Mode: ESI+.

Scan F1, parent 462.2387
{"peaks": [[121.0649, 559, "C8H9O+"], [156.0809, 107, "C11H10N+"], [173.1076, 144, "C11H13N2+"], [215.1181, 157, "C13H15N2O+"], [242.1177, 999, "C15H16NO2+"], [243.1210, 93], [260.0922, 169, "C14H14NO4+"], [444.2286, 49, "C27H30N3O3+ loss of H2O"]]}
Which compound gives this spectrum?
Ion C27H32N3O4+, likely [M+H]+ of C27H31N3O4; structure open. Estimated probability 0.80. RT 4.2 min.

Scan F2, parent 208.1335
{"peaks": [[84.9598, 59], [95.0856, 28, "C7H11+ loss of C5H7NO2"], [96.0808, 21, "C6H10N+ loss of C6H8O2"], [121.1013, 20, "C9H13+ loss of C3H5NO2"], [124.1122, 74, "C8H14N+ loss of C4H4O2"], [136.1122, 26, "C9H14N+ loss of C3H4O2"], [138.0915, 22, "C8H12NO+ loss of C4H6O"], [138.1279, 103, "C9H16N+ loss of C3H2O2"], [143.9969, 27], [148.1121, 34, "C10H14N+ loss of C2H4O2"], [162.1278, 65, "C11H16N+ loss of CH2O2"], [163.1224, 26], [164.1072, 31, "C10H14NO+ loss of C2H4O"], [165.0912, 89, "C10H13O2+ loss of C2H5N"], [165.1140, 24, "C10H15NO+•"], [166.1228, 150, "C10H16NO+ loss of C2H2O"], [177.0885, 137], [178.0925, 138], [180.1385, 54, "C11H18NO+ loss of CO"], [189.1390, 72], [190.1231, 128, "C12H16NO+ loss of H2O"], [208.1335, 999, "C12H18NO2+ (precursor)"]]}
What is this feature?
The ion is C12H18NO2+. Estimated probability 0.93. RT 4.4 min.

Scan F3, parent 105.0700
{"peaks": [[53.0390, 21, "C4H5+ loss of C4H4"], [58.0655, 8], [79.0543, 163, "C6H7+ loss of C2H2"], [95.0493, 48], [103.0544, 122], [105.0700, 999, "C8H9+ (precursor)"]]}
What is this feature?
The ion is C8H9+. Estimated probability 1.00. RT 4.2 min.

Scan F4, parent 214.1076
{"peaks": [[57.0702, 85, "C4H9+ loss of C6H7NO4"], [69.0700, 46, "C5H9+ loss of C5H7NO4"], [81.0700, 107, "C6H9+ loss of C4H7NO4"], [83.0855, 42, "C6H11+ loss of C4H5NO4"], [85.0648, 90, "C5H9O+ loss of C5H7NO3"], [86.0965, 63, "C5H12N+ loss of C5H4O4"], [95.0856, 219, "C7H11+ loss of C3H5NO4"], [105.0700, 113, "C8H9+ loss of C2H7NO4"], [109.1013, 46, "C8H13+ loss of C2H3NO4"], [156.0809, 179], [161.1325, 114], [172.0969, 999, "C8H14NO3+ loss of C2H2O"], [173.1068, 69], [179.1431, 76], [186.0915, 103], [214.1069, 171, "C10H16NO4+ (precursor)"]]}
Which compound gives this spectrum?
Ion C10H16NO4+, likely [M+H]+ of C10H15NO4; structure open. Estimated probability 0.94. RT 4.5 min.

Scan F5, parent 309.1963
{"peaks": [[105.0700, 228, "C8H9+"], [106.0733, 12], [136.1122, 17, "C9H14N+ loss of C11H11NO"], [205.1337, 18, "C12H17N2O+ loss of C8H8"], [218.1415, 14], [240.1748, 26, "C17H22N+ loss of C3H3NO"], [266.1782, 9], [309.1962, 999, "C20H25N2O+ (precursor)"]]}
Best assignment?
The ion is C20H25N2O+. Estimated probability 0.99. RT 4.2 min.

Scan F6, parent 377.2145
{"peaks": [[112.0757, 81], [120.0808, 60], [138.0915, 86], [151.0730, 114], [163.0728, 780, "C6H7N6+"], [165.0890, 96], [177.0885, 981, "C7H9N6+"], [178.0925, 80], [205.1337, 117], [207.0991, 999, "C8H11N6O+ loss of C6H18O5"], [208.1024, 90], [215.1180, 58], [227.1181, 150], [232.1336, 72], [239.1253, 188], [252.1596, 144], [253.1405, 52, "C9H21N2O6+ loss of C5H8N4"], [257.1749, 87], [269.1360, 196], [283.1516, 251, "C11H19N6O3+ loss of C3H10O3"], [301.1619, 57, "C11H21N6O4+ loss of C3H8O2"], [360.1811, 244]]}
Which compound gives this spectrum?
[M+H]+ of C14H28N6O6; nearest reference COCN(CO)c1nc(N(COC)COC)nc(N(COC)COC)n1, or a close isomer. RT 4.0 min.

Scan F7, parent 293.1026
{"peaks": [[67.0544, 44], [81.0700, 72], [93.0699, 54], [95.0856, 95], [105.0700, 59], [107.0856, 57], [109.1013, 64], [119.0857, 52], [121.1013, 48], [133.1013, 51], [149.0964, 45], [189.1390, 136], [201.0910, 63, "C13H13O2+ loss of C2H4O4"], [213.0910, 45, "C14H13O2+ loss of CH4O4"], [229.0862, 212, "C14H13O3+ loss of CH2O2 + H2O"], [239.0706, 56, "C15H11O3+ loss of 3 H2O"], [257.0810, 999, "C15H13O4+ loss of 2 H2O"], [257.1894, 47], [258.0845, 87], [275.0917, 361, "C15H15O5+ loss of H2O"], [275.2010, 178], [293.1009, 48, "C15H17O6+ (precursor)"]]}
Annotation?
[M+H]+ of C15H16O6. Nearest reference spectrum Altenuene, COc1cc(O)c2c(c1)C1=CC(O)C(O)CC1(C)OC2=O; the fit is partial, so an isomer is as likely. RT 4.6 min.

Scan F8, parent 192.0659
{"peaks": [[105.0700, 51, "C8H9+ loss of C2HNO3"], [133.1013, 52], [147.0440, 38, "C9H7O2+ loss of CH3NO"], [151.1119, 31], [174.0551, 749, "C10H8NO2+ loss of H2O"], [175.0584, 51], [192.0648, 999, "C10H10NO3+ (precursor)"]]}
Best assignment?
The ion is C10H10NO3+. Estimated probability 1.00. RT 4.6 min.

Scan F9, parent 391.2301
{"peaks": [[177.0885, 999, "C7H9N6+"], [207.0991, 875, "C8H11N6O+ loss of C7H20O5"], [208.1026, 44], [253.1410, 46], [283.1516, 400]]}
Annotation?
Hexa(methoxymethyl)melamine, C15H30N6O6, [M+H]+, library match (level 2). SMILES COCN(COC)c1nc(N(COC)COC)nc(N(COC)COC)n1. RT 4.4 min.

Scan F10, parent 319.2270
{"peaks": [[71.0493, 250, "C4H7O+"], [81.0700, 210, "C6H9+"], [93.0700, 202, "C7H9+"], [95.0856, 252, "C7H11+"], [105.0700, 288, "C8H9+"], [106.0653, 233], [107.0856, 296, "C8H11+"], [109.1013, 272, "C8H13+"], [119.0857, 285, "C9H11+"], [121.1013, 283, "C9H13+ loss of C11H18O3"], [133.1013, 635, "C10H13+ loss of C10H18O3"], [145.1013, 329, "C11H13+ loss of C9H18O3"], [147.1169, 233, "C11H15+ loss of C9H16O3"], [159.1170, 371, "C12H15+ loss of C8H16O3"], [163.1118, 230, "C11H15O+ loss of C9H16O2"], [173.1324, 217, "C13H17+ loss of C7H14O3"], [187.1483, 249, "C14H19+ loss of C6H12O3"], [191.1432, 264, "C13H19O+ loss of C7H12O2"], [201.1640, 474, "C15H21+ loss of C5H10O3"], [259.0600, 163], [301.2164, 999, "C20H29O2+ loss of H2O"], [319.2278, 253, "C20H31O3+ (precursor)"]]}
Identity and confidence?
The ion is C20H31O3+. Estimated probability 1.00. RT 4.5 min.

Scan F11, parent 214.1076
{"peaks": [[57.0702, 88, "C4H9+ loss of C6H7NO4"], [85.0648, 64, "C5H9O+ loss of C5H7NO3"], [86.0965, 65, "C5H12N+ loss of C5H4O4"], [105.0700, 48, "C8H9+ loss of C2H7NO4"], [136.1121, 42, "C9H14N+ loss of CH2O4"], [154.1227, 381], [156.0809, 172], [170.1541, 45], [172.0969, 999, "C8H14NO3+ loss of C2H2O"], [172.1334, 61], [173.1068, 68], [214.1074, 195, "C10H16NO4+ (precursor)"]]}
What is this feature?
The ion is C10H16NO4+. Estimated probability 0.95. RT 4.1 min.

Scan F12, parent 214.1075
{"peaks": [[57.0702, 107, "C4H9+ loss of C6H7NO4"], [85.0649, 71, "C5H9O+ loss of C5H7NO3"], [86.0965, 65, "C5H12N+ loss of C5H4O4"], [105.0700, 68, "C8H9+ loss of C2H7NO4"], [156.0810, 159], [172.0969, 999, "C8H14NO3+ loss of C2H2O"], [199.0995, 57], [214.1069, 177, "C10H16NO4+ (precursor)"]]}
Best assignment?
The ion is C10H16NO4+. Estimated probability 1.00. RT 4.2 min.

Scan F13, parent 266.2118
{"peaks": [[67.0544, 178, "C5H7+ loss of C11H21NO2"], [69.0700, 101, "C5H9+ loss of C11H19NO2"], [71.0493, 94, "C4H7O+ loss of C12H21NO"], [81.0700, 609, "C6H9+ loss of C10H19NO2"], [95.0856, 631, "C7H11+ loss of C9H17NO2"], [109.1013, 92, "C8H13+ loss of C8H15NO2"], [110.0601, 88, "C6H8NO+ loss of C10H20O"], [112.0758, 999, "C6H10NO+ loss of C10H18O"], [124.0759, 41, "C7H10NO+ loss of C9H18O"], [137.1327, 161, "C10H17+ loss of C6H11NO2"], [139.0392, 44], [204.1102, 51], [248.2010, 43, "C16H26NO+ loss of H2O"], [266.2117, 596, "C16H28NO2+ (precursor)"]]}
What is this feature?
The ion is C16H28NO2+. Estimated probability 0.98. RT 4.4 min.

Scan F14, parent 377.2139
{"peaks": [[163.0727, 406, "C6H7N6+"], [177.0884, 999, "C7H9N6+"], [178.0927, 40], [207.0990, 998, "C8H11N6O+ loss of C6H18O5"], [208.1024, 49], [239.1253, 141], [253.1410, 49], [269.1359, 201], [283.1516, 313, "C11H19N6O3+ loss of C3H10O3"], [359.2192, 170]]}
What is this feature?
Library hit: COCN(CO)c1nc(N(COC)COC)nc(N(COC)COC)n1; C14H28N6O6; [M+H]+. RT 4.4 min.

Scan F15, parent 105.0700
{"peaks": [[53.0390, 21, "C4H5+ loss of C4H4"], [58.0655, 8], [77.0384, 7, "C6H5+ loss of C2H4"], [79.0543, 163, "C6H7+ loss of C2H2"], [80.0576, 7], [95.0492, 51], [103.0543, 124], [105.0700, 999, "C8H9+ (precursor)"]]}
Identity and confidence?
The ion is C8H9+. Estimated probability 1.00. RT 4.6 min.

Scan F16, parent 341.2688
{"peaks": [[71.0493, 463, "C4H7O+"], [81.0700, 934, "C6H9+"], [93.0700, 453, "C7H9+"], [95.0856, 926, "C7H11+"], [105.0700, 633, "C8H9+"], [107.0856, 717, "C8H11+"], [109.1013, 999, "C8H13+"], [119.0857, 489, "C9H11+"], [121.1013, 623, "C9H13+"], [123.1169, 488, "C9H15+"], [127.1119, 655, "C8H15O+"], [133.1014, 369, "C10H13+"], [135.1170, 645, "C10H15+"], [145.1014, 390, "C11H13+ loss of C9H24O4"], [147.1170, 787, "C11H15+ loss of C9H22O4"], [153.1276, 418, "C10H17O+ loss of C10H20O3"], [159.1170, 382, "C12H15+ loss of C8H22O4"], [189.1639, 519], [197.1287, 366], [201.1640, 928], [287.2373, 382, "C20H31O+ loss of 3 H2O"], [323.2580, 388, "C20H35O3+ loss of H2O"]]}
What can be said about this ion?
The ion is C20H37O4+. Estimated probability 1.00. RT 4.4 min.

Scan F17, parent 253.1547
{"peaks": [[94.0651, 67, "C6H8N+ loss of C7H13NO3"], [98.0602, 59, "C5H8NO+ loss of C8H13NO2"], [110.0601, 44, "C6H8NO+ loss of C7H13NO2"], [114.0915, 87, "C6H12NO+ loss of C7H9NO2"], [124.0395, 78, "C6H6NO2+ loss of C7H15NO"], [138.0552, 51, "C7H8NO2+ loss of C6H13NO"], [139.0392, 74, "C7H7O3+ loss of C6H14N2"], [150.1279, 211, "C10H16N+ loss of C3H5NO3"], [154.0501, 40, "C7H8NO3+ loss of C6H13N"], [166.1227, 107, "C10H16NO+ loss of C3H5NO2"], [168.1019, 49, "C9H14NO2+ loss of C4H7NO"], [182.0812, 56, "C9H12NO3+ loss of C4H9N"], [184.1334, 76, "C10H18NO2+ loss of C3H3NO"], [189.1389, 450, "C12H17N2+ loss of CH2O2 + H2O"], [194.1176, 111, "C11H16NO2+ loss of C2H5NO"], [210.1491, 94, "C12H20NO2+ loss of HNCO"], [211.1440, 41, "C11H19N2O2+ loss of C2H2O"], [212.1284, 90, "C11H18NO3+ loss of C2H3N"], [226.1440, 181, "C12H20NO3+ loss of HCN"], [236.1282, 999, "C13H18NO3+ loss of NH3"], [237.1316, 75]]}
What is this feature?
Best ion formula, uncertain: C13H21N2O3+. Estimated probability 0.70. RT 4.0 min.

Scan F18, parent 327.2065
{"peaks": [[105.0699, 123, "C8H9+"], [164.1070, 41, "C10H14NO+ loss of C10H13NO"], [173.0598, 204, "C11H9O2+ loss of C9H18N2"], [174.0632, 138], [212.1435, 61, "C15H18N+ loss of C5H9NO2"], [214.1592, 260, "C15H20N+ loss of C5H7NO2"], [238.1591, 683, "C17H20N+ loss of C3H7NO2"], [239.1624, 69], [251.1544, 384, "C17H19N2+ loss of C3H8O2"], [266.1538, 999, "C18H20NO+ loss of C2H7NO"], [266.1785, 144, "C18H22N2+•"], [267.1572, 100], [268.1697, 103, "C18H22NO+ loss of C2H5NO"], [284.1645, 488, "C18H22NO2+ loss of C2H5N"], [285.1682, 50], [309.1963, 95, "C20H25N2O+ loss of H2O"]]}
What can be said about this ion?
Ion C20H27N2O2+, likely [M+H]+ of C20H26N2O2; structure open. Estimated probability 0.82. RT 4.3 min.

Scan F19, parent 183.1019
{"peaks": [[55.0546, 30, "C4H7+ loss of C6H8O3"], [67.0544, 27, "C5H7+ loss of C5H8O3"], [72.0809, 32], [83.0492, 23, "C5H7O+ loss of C5H8O2"], [93.0700, 27, "C7H9+ loss of C3H6O3"], [95.0492, 31, "C6H7O+ loss of C4H8O2"], [95.0856, 27, "C7H11+ loss of C3H4O3"], [100.0758, 26], [111.0441, 92, "C6H7O2+ loss of C4H8O"], [113.9638, 59], [119.0856, 27, "C9H11+ loss of CH2O2 + H2O"], [123.0441, 114, "C7H7O2+ loss of C3H8O"], [123.0805, 26, "C8H11O+ loss of C2H4O2"], [125.0598, 80, "C7H9O2+ loss of C3H6O"], [139.0755, 97, "C8H11O2+ loss of C2H4O"], [141.0546, 32, "C7H9O3+ loss of C3H6"], [159.9694, 24], [164.1071, 27], [165.0910, 96, "C10H13O2+ loss of H2O"], [166.0852, 24], [167.0704, 62, "C9H11O3+ loss of CH4"], [183.1017, 999, "C10H15O3+ (precursor)"]]}
Identity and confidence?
The ion is C10H15O3+. Estimated probability 1.00. RT 4.0 min.

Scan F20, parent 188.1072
{"peaks": [[82.0652, 119, "C5H8N+ loss of C7H6O"], [91.0543, 38, "C7H7+ loss of C5H7NO"], [105.0700, 758, "C8H9+ loss of C4H5NO"], [106.0732, 40], [107.0492, 49, "C7H7O+ loss of C5H7N"], [159.0806, 31, "C11H11O+ loss of CH3N"], [160.1122, 51, "C11H14N+ loss of CO"], [170.0965, 196, "C12H12N+ loss of H2O"], [188.1071, 999, "C12H14NO+ (precursor)"]]}
Best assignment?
The ion is C12H14NO+. Estimated probability 0.95. RT 4.3 min.

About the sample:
Organism: Alternaria
MS platform: Q Exactive
Sample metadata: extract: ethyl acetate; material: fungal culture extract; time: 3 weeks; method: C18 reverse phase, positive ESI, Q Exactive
Project: Chemical and Genetic Fungal Diversity
Repository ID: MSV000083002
